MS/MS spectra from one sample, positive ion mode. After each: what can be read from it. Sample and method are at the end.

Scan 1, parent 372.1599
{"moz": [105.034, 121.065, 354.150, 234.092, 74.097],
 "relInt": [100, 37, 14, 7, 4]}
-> Ion C24H22NO3+, likely [M+H]+ of C24H21NO3; structure open. It comes off at 4.2 min.
Peak formulas, by exact mass: 354.150 = C24H20NO2+; 234.092 = C16H12NO+; 121.065 = C8H9O+; 105.034 = C7H5O+; 74.097 = C4H12N+
Possible structures for C24H21NO3 [M+H]+ (probability): 3-hydroxy-3-phenacyl-1-(2-phenylethyl)indol-2-one, O=C(CC1(O)C(=O)N(CCc2ccccc2)c2ccccc21)c1ccccc1 (19%); 3-hydroxy-1-[(4-methylphenyl)methyl]-3-phenacylindol-2-one, Cc1ccc(CN2C(=O)C(O)(CC(=O)c3ccccc3)c3ccccc32)cc1 (4%); O=C(C(C=NCCc1ccc(O)cc1)=C(O)c1ccccc1)c1ccccc1 (3%); other (74%)

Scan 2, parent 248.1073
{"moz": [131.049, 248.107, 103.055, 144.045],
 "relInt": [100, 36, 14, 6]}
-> Composition C17H14NO+; not identified further. It comes off at 4.2 min.
Peak formulas, by exact mass: 248.107 = C17H14NO+ (precursor); 144.045 = C9H6NO+; 131.049 = C9H7O+; 103.055 = C8H7+

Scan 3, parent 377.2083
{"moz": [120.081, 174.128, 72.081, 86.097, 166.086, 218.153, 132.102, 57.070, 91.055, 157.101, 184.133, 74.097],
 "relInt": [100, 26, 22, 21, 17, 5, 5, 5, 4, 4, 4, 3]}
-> Ion C20H29N2O5+, likely [M+H]+ of C20H28N2O5; structure open. It comes off at 4.2 min.
Peak formulas, by exact mass: 174.128 = C12H16N+; 166.086 = C9H12NO2+; 157.101 = C12H13+; 132.102 = C6H14NO2+; 120.081 = C8H10N+; 91.055 = C7H7+; 86.097 = C5H12N+; 72.081 = C4H10N+; 57.070 = C4H9+

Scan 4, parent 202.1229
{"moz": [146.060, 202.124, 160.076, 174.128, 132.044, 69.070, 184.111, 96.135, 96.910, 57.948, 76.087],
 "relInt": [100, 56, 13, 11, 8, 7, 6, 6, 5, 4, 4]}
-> Composition C13H16NO+; not identified further. It comes off at 4.2 min.
Peak formulas, by exact mass: 202.124 = C13H16NO+ (precursor); 174.128 = C12H16N+; 160.076 = C10H10NO+; 146.060 = C9H8NO+; 132.044 = C8H6NO+; 69.070 = C5H9+

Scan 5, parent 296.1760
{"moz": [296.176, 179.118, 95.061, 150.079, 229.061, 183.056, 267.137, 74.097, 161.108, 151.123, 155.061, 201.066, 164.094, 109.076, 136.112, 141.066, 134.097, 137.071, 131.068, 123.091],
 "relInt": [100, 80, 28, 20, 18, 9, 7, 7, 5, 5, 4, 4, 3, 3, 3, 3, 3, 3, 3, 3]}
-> Ion C18H22N3O+, likely [M+H]+ of C18H21N3O; structure open. It comes off at 4.2 min.
Peak formulas, by exact mass: 296.176 = C18H22N3O+ (precursor); 183.056 = C11H7N2O+; 179.118 = C10H15N2O+; 161.108 = C10H13N2+; 155.061 = C10H7N2+; 151.123 = C9H15N2+; 150.079 = C8H10N2O+•; 95.061 = C5H7N2+; 74.097 = C4H12N+
Possible structures for C18H21N3O [M+H]+ (probability): CCC(C)c1nc(C)c(Cc2c[nH]c3ccccc23)[nH]c1=O (in silico) (13%); other (87%)

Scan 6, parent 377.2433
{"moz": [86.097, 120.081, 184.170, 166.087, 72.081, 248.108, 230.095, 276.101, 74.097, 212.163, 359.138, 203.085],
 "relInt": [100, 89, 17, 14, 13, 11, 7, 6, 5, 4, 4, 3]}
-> Ion C21H33N2O4+, likely [M+H]+ of C21H32N2O4; structure open. It comes off at 4.2 min.
Peak formulas, by exact mass: 184.170 = C11H22NO+; 166.087 = C9H12NO2+; 120.081 = C8H10N+; 86.097 = C5H12N+; 74.097 = C4H12N+; 72.081 = C4H10N+

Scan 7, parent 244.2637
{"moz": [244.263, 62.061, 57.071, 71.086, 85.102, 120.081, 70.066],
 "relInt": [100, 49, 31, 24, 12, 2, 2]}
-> Ion C15H34NO+, likely [M+H]+ of C15H33NO; structure open. It comes off at 4.3 min.
Peak formulas, by exact mass: 244.263 = C15H34NO+ (precursor); 85.102 = C6H13+; 71.086 = C5H11+; 62.061 = C2H8NO+; 57.071 = C4H9+
Possible structures for C15H33NO [M+H]+ (probability): 2-(tridecan-2-ylamino)ethanol, CCCCCCCCCCCC(C)NCCO (16%); other (84%)

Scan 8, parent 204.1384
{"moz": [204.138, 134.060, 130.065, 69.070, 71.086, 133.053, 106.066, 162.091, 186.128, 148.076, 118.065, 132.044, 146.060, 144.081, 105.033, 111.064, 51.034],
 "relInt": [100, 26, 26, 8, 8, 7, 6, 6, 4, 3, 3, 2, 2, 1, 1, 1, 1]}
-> Ion C13H18NO+, likely [M+H]+ of C13H17NO; structure open. It comes off at 4.3 min.
Peak formulas, by exact mass: 204.138 = C13H18NO+ (precursor); 186.128 = C13H16N+; 162.091 = C10H12NO+; 148.076 = C9H10NO+; 146.060 = C9H8NO+; 144.081 = C10H10N+; 134.060 = C8H8NO+; 133.053 = C8H7NO+•; 132.044 = C8H6NO+; 130.065 = C9H8N+; 118.065 = C8H8N+; 106.066 = C7H8N+; 105.033 = C7H5O+; 71.086 = C5H11+; 69.070 = C5H9+
Possible structures for C13H17NO [M+H]+ (probability): 3-(3-methylbutyl)-1H-indol-5-ol, CC(C)CCc1c[nH]c2ccc(O)cc12 (13%); CC(C)CCC1C(=O)Nc2ccccc21 (in silico) (4%); CCC(C)CC1C(=O)Nc2ccccc21 (in silico) (3%); other (80%)

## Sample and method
Species: Bacillus subtilis
This injection: treatment: asulam
Project: ChemProp2-Xenobiotic Metabolism
